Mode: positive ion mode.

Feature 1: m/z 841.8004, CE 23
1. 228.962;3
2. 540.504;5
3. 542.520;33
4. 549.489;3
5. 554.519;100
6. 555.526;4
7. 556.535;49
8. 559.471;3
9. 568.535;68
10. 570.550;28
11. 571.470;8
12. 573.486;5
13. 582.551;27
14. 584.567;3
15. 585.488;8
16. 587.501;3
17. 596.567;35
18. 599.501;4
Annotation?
Unknown. tR 719 s.

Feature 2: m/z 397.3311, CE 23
1. 57.070;7 = C4H9+
2. 67.054;1 = C5H7+
3. 71.085;2 = C5H11+
4. 81.070;10 = C6H9+
5. 85.101;2 = C6H13+
6. 95.086;2 = C7H11+
7. 99.080;2 = C6H11O+
8. 109.101;2 = C8H13+
9. 127.112;13 = C8H15O+
10. 137.133;2 = C10H17+
11. 155.143;9 = C10H19O+
12. 173.154;1 = C10H21O2+
13. 228.967;1
14. 253.216;1 = C16H29O2+
15. 397.331;100 = C24H45O4+ (precursor)
What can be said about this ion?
The ion is C24H45O4+. Class: Fatty Acyls. Possibly formed in the source. (p = 0.99). tR 720 s.

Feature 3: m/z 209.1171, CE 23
1. 135.080;76 = C9H11O+
2. 149.023;2
3. 209.117;100 = C12H17O3+ (precursor)
Annotation?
The ion is C12H17O3+. (p = 0.99). tR 720 s.

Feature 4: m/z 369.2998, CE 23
1. 57.070;13 = C4H9+
2. 67.054;1
3. 71.086;1 = C5H11+
4. 81.070;8 = C6H9+
5. 95.086;1
6. 97.101;1
7. 99.080;4 = C6H11O+
8. 109.101;5 = C8H13+
9. 109.106;1
10. 121.101;1
11. 127.112;25 = C8H15O+
12. 135.117;1
13. 145.122;1
14. 147.117;1 = C11H15+
15. 155.143;1 = C10H19O+
16. 161.133;1
17. 175.148;1
18. 203.180;1
19. 225.185;1
20. 228.963;1
21. 243.211;1
22. 369.300;100 = C22H41O4+ (precursor)
Identity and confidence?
The ion is C22H41O4+. Class: Fatty Acyls. Possibly formed in the source. (p = 1.00). tR 721 s.

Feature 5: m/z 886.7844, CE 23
1. 109.101;3
2. 121.101;3
3. 191.179;6 = C14H23+
4. 251.237;3
5. 257.226;10 = C19H29+
6. 271.242;3
7. 275.237;9 = C19H31O+
8. 313.274;6 = C19H37O3+
9. 325.274;11 = C20H37O3+
10. 327.289;9 = C20H39O3+
11. 339.289;5 = C21H39O3+
12. 563.503;18 = C36H67O4+
13. 575.503;13 = C37H67O4+
14. 577.518;100 = C37H69O4+
15. 587.503;15 = C38H67O4+
16. 589.518;12 = C38H69O4+
17. 591.535;5 = C38H71O4+
18. 599.502;27 = C39H67O4+
19. 601.518;41 = C39H69O4+
20. 613.519;11 = C40H69O4+
21. 615.534;4 = C40H71O4+
22. 886.781;21 = C56H104NO6+ (precursor)
Annotation?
[M+NH4]+ of TG 53:4, C56H100O6 (rule-based lipid annotation). tR 723 s.

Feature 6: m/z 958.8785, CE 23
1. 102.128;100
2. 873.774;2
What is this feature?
The ion is C61H116NO6+. Class: Glycerolipids. (p = 0.96). tR 726 s.

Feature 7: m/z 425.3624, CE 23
1. 53.933;1
2. 57.070;4 = C4H9+
3. 71.086;3 = C5H11+
4. 81.070;7 = C6H9+
5. 83.085;1 = C6H11+
6. 84.054;1
7. 85.101;2 = C6H13+
8. 95.086;4 = C7H11+
9. 99.081;2 = C6H11O+
10. 109.101;2 = C8H13+
11. 127.112;5 = C8H15O+
12. 137.132;2 = C10H17+
13. 155.143;8 = C10H19O+
14. 183.175;3 = C12H23O+
15. 253.215;1
16. 391.873;1
17. 425.362;100 = C26H49O4+ (precursor)
What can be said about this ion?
The ion is C26H49O4+. Possibly formed in the source. (p = 1.00). tR 728 s.

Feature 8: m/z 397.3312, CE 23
1. 57.070;8 = C4H9+
2. 67.054;1 = C5H7+
3. 71.086;3 = C5H11+
4. 81.070;9 = C6H9+
5. 83.086;1 = C6H11+
6. 85.101;2 = C6H13+
7. 95.086;2 = C7H11+
8. 99.081;2 = C6H11O+
9. 109.101;2 = C8H13+
10. 127.112;13 = C8H15O+
11. 137.132;1 = C10H17+
12. 145.122;1 = C8H17O2+
13. 155.143;11 = C10H19O+
14. 225.185;1 = C14H25O2+
15. 228.969;1
16. 253.216;1 = C16H29O2+
17. 397.331;100 = C24H45O4+ (precursor)
Identity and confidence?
The ion is C24H45O4+. Class: Fatty Acyls. Possibly formed in the source. (p = 0.99). tR 731 s.

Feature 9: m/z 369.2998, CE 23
1. 57.070;13 = C4H9+
2. 71.086;2 = C5H11+
3. 81.070;8 = C6H9+
4. 95.086;2 = C7H11+
5. 99.080;4 = C6H11O+
6. 109.101;6 = C8H13+
7. 127.112;27 = C8H15O+
8. 135.117;3 = C10H15+
9. 147.117;5 = C11H15+
10. 149.133;2 = C11H17+
11. 155.143;2 = C10H19O+
12. 161.132;5 = C12H17+
13. 175.148;3 = C13H19+
14. 189.164;2 = C14H21+
15. 215.179;3
16. 225.186;1
17. 233.227;2 = C17H29+
18. 243.211;3
19. 257.227;2 = C19H29+
20. 259.242;2 = C19H31+
21. 287.274;2 = C21H35+
22. 369.301;100 = C22H41O4+ (precursor)
What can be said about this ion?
The ion is C22H41O4+. Possibly formed in the source. (p = 1.00). tR 734 s.

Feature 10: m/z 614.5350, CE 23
1. 88.125;26
2. 114.928;24
3. 133.086;33
4. 202.089;44
5. 397.331;50 = C24H45O4+
6. 425.363;100 = C26H49O4+
7. 437.283;26
8. 453.395;60 = C28H53O4+
What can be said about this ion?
Tentative composition C36H72NO6+. tR 737 s.

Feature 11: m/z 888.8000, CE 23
1. 95.086;3
2. 109.101;3
3. 135.117;3
4. 251.236;7 = C17H31O+
5. 325.274;6 = C20H37O3+
6. 327.289;7 = C20H39O3+
7. 339.289;7 = C21H39O3+
8. 353.306;3
9. 551.502;3
10. 563.501;4 = C36H67O4+
11. 575.502;22 = C37H67O4+
12. 577.518;42 = C37H69O4+
13. 587.503;6 = C38H67O4+
14. 589.518;64 = C38H69O4+
15. 591.534;33 = C38H71O4+
16. 601.518;41 = C39H69O4+
17. 603.534;100 = C39H71O4+
18. 604.536;3
19. 605.548;10 = C39H73O4+
20. 615.534;11 = C40H71O4+
21. 617.548;5 = C40H73O4+
22. 888.794;69 = C56H106NO6+ (precursor)
Annotation?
Lipid: TG 53:3 (C56H102O6, [M+NH4]+). tR 738 s.

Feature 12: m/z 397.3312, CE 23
1. 57.070;8 = C4H9+
2. 67.054;1 = C5H7+
3. 71.086;2 = C5H11+
4. 81.070;9 = C6H9+
5. 85.101;1 = C6H13+
6. 95.085;3 = C7H11+
7. 99.080;2 = C6H11O+
8. 109.101;2 = C8H13+
9. 127.112;13 = C8H15O+
10. 137.132;2 = C10H17+
11. 155.143;11 = C10H19O+
12. 225.185;1 = C14H25O2+
13. 228.965;1
14. 253.217;1 = C16H29O2+
15. 397.331;100 = C24H45O4+ (precursor)
Annotation?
The ion is C24H45O4+. Class: Fatty Acyls. Possibly formed in the source. (p = 0.99). tR 741 s.

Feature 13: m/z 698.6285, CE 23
1. 100.111;48
2. 102.128;100
3. 221.084;78
4. 228.959;48
5. 228.972;45
6. 229.052;51
7. 274.936;53
8. 300.767;45
9. 321.652;49
10. 397.331;78 = C24H45O4+
11. 453.393;68 = C28H53O4+
12. 481.423;60 = C30H57O4+
13. 509.457;95 = C32H61O4+
14. 537.487;82 = C34H65O4+
Annotation?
The ion is C42H84NO6+. Class: Glycerolipids. (p = 0.99). tR 742 s.

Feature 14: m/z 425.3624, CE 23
1. 56.944;1
2. 57.070;5 = C4H9+
3. 67.054;1 = C5H7+
4. 71.086;3 = C5H11+
5. 72.004;1
6. 81.070;7 = C6H9+
7. 81.109;1
8. 83.086;1 = C6H11+
9. 85.101;2 = C6H13+
10. 92.011;1
11. 95.086;5 = C7H11+
12. 99.080;2 = C6H11O+
13. 109.101;2 = C8H13+
14. 127.112;5 = C8H15O+
15. 155.143;9 = C10H19O+
16. 183.174;3 = C12H23O+
17. 214.273;1
18. 228.971;1
19. 253.217;1
20. 390.050;1
21. 407.164;1
22. 425.362;100 = C26H49O4+ (precursor)
What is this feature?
The ion is C26H49O4+. Possibly formed in the source. (p = 1.00). tR 742 s.

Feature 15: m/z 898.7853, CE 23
1. 202.089;2
2. 228.961;3
3. 261.221;2
4. 263.238;3
5. 265.253;4
6. 337.274;2
7. 339.289;3
8. 597.487;3
9. 599.502;65 = C39H67O4+
10. 600.506;11
11. 601.518;100 = C39H69O4+
12. 602.524;5
13. 603.534;14 = C39H71O4+
14. 863.746;2
15. 881.756;5 = C57H101O6+
16. 898.798;33
What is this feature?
Level 3: TG 54:5 | C57H100O6 | [M+NH4]+. tR 743 s.

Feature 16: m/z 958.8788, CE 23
1. 100.112;18
2. 102.128;100
3. 166.109;3
4. 202.089;5
5. 202.897;3
6. 297.702;3
7. 709.490;3
8. 736.601;3
9. 874.787;8 = C55H104NO6+
10. 901.424;3
Best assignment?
The ion is C61H116NO6+. Class: Glycerolipids. (p = 0.94). tR 745 s.

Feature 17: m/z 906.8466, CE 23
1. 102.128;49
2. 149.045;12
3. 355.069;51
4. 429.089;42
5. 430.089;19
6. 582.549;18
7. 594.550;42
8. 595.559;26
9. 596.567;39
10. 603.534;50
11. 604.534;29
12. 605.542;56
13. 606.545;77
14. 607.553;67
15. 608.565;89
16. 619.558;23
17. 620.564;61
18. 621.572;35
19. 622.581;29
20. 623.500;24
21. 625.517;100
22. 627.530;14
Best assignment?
No annotation. tR 746 s.

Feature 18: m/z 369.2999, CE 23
1. 57.070;14 = C4H9+
2. 71.085;1 = C5H11+
3. 81.070;7 = C6H9+
4. 95.086;1 = C7H11+
5. 99.080;3 = C6H11O+
6. 109.101;4 = C8H13+
7. 127.112;23 = C8H15O+
8. 135.117;2 = C10H15+
9. 147.117;2 = C11H15+
10. 149.132;1 = C11H17+
11. 155.143;1 = C10H19O+
12. 161.132;3 = C12H17+
13. 175.148;1 = C13H19+
14. 189.164;1 = C14H21+
15. 203.180;1
16. 219.211;1
17. 225.185;1 = C14H25O2+
18. 243.211;2
19. 259.242;1
20. 273.257;1 = C20H33+
21. 287.273;1 = C21H35+
22. 369.300;100 = C22H41O4+ (precursor)
Which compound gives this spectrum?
The ion is C22H41O4+. Class: Fatty Acyls. (p = 1.00). tR 747 s.

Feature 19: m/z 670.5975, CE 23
1. 99.070;33
2. 120.912;35
3. 228.967;78
4. 397.331;41 = C24H45O4+
5. 425.363;58 = C26H49O4+
6. 453.393;33 = C28H53O4+
7. 464.050;30
8. 481.425;96 = C30H57O4+
9. 509.455;100 = C32H61O4+
10. 623.481;35
Which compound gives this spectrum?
C40H80NO6+; most likely C40H76O6 as [M+NH4]+. No structure assigned. Class: Glycerolipids. (p = 0.96). tR 748 s.

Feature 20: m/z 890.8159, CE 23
1. 202.078;6
2. 265.253;3
3. 266.257;3
4. 565.508;2
5. 577.516;6
6. 578.523;15
7. 579.527;16
8. 589.519;3
9. 590.522;11
10. 591.532;29
11. 592.538;93
12. 593.542;100
13. 603.534;13 = C39H71O4+
14. 604.538;48
15. 605.542;67
16. 606.554;19
17. 607.558;24
18. 618.553;4
19. 619.557;6
Which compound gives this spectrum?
triacylglycerol; TG 53:2; C56H104O6; [M+NH4]+. tR 749 s.

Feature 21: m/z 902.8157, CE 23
1. 202.078;2
2. 265.253;3
3. 339.290;2
4. 565.518;2
5. 577.519;3
6. 589.518;3
7. 591.535;5 = C38H71O4+
8. 601.518;15 = C39H69O4+
9. 602.523;2
10. 603.534;100 = C39H71O4+
11. 604.538;5
12. 605.549;15 = C39H73O4+
13. 615.535;6 = C40H71O4+
14. 617.550;7 = C40H73O4+
15. 629.550;5 = C41H73O4+
16. 902.809;13 = C57H108NO6+ (precursor)
Identity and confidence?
Lipid: TG 54:3 (C57H104O6, [M+NH4]+). tR 750 s.

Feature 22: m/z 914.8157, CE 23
1. 109.101;11 = C8H13+
2. 180.070;6
3. 203.179;13 = C15H23+
4. 205.196;8 = C15H25+
5. 269.228;8
6. 271.242;13 = C20H31+
7. 287.237;9 = C20H31O+
8. 289.253;9 = C20H33O+
9. 325.275;11
10. 327.290;19 = C20H39O3+
11. 341.306;14
12. 352.699;6
13. 510.171;6
14. 591.534;100 = C38H71O4+
15. 593.551;58 = C38H73O4+
16. 601.519;8 = C39H69O4+
17. 603.534;13 = C39H71O4+
18. 605.550;45 = C39H73O4+
19. 613.516;36
20. 615.536;44 = C40H71O4+
21. 627.534;46 = C41H71O4+
22. 629.549;22 = C41H73O4+
Identity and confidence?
Lipid: TG 55:4 (C58H104O6, [M+NH4]+). tR 751 s.

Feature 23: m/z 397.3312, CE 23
1. 57.070;9 = C4H9+
2. 67.054;1 = C5H7+
3. 71.086;3 = C5H11+
4. 81.070;9 = C6H9+
5. 85.101;2 = C6H13+
6. 95.085;2 = C7H11+
7. 99.080;3 = C6H11O+
8. 109.101;2 = C8H13+
9. 127.112;13 = C8H15O+
10. 137.132;1 = C10H17+
11. 155.143;9 = C10H19O+
12. 225.185;1 = C14H25O2+
13. 228.965;1
14. 253.215;1
15. 397.331;100 = C24H45O4+ (precursor)
What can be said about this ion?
The ion is C24H45O4+. (p = 0.99). tR 752 s.

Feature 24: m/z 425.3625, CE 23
1. 57.070;5 = C4H9+
2. 67.054;1 = C5H7+
3. 71.085;3 = C5H11+
4. 78.061;1
5. 81.070;8 = C6H9+
6. 83.085;1 = C6H11+
7. 85.101;3 = C6H13+
8. 95.085;3 = C7H11+
9. 99.080;2 = C6H11O+
10. 109.101;2 = C8H13+
11. 123.935;1
12. 127.112;5 = C8H15O+
13. 137.132;1 = C10H17+
14. 155.143;10 = C10H19O+
15. 183.174;2 = C12H23O+
16. 253.217;1 = C16H29O2+
17. 337.651;1
18. 425.362;100 = C26H49O4+ (precursor)
Identity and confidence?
The ion is C26H49O4+. Possibly formed in the source. (p = 1.00). tR 753 s.

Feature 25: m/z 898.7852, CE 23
1. 228.965;3
2. 261.221;2
3. 263.237;3
4. 597.486;2
5. 599.503;71 = C39H67O4+
6. 600.507;12
7. 601.518;100 = C39H69O4+
8. 602.521;4
9. 603.534;13 = C39H71O4+
10. 881.757;6 = C57H101O6+
11. 898.786;24 = C57H104NO6+ (precursor)
Which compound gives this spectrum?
C57H104NO6+; most likely C57H100O6 as [M+NH4]+. No structure assigned. Class: Glycerolipids. (p = 0.97). tR 755 s.

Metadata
Species: Homo sapiens
MS platform: Thermo Orbitrap Exploris 240
Treatment: mock infection
Time: 72 hours post infection
Strain: HFF-hTERT fibroblasts
Material: cultured fibroblast cells
This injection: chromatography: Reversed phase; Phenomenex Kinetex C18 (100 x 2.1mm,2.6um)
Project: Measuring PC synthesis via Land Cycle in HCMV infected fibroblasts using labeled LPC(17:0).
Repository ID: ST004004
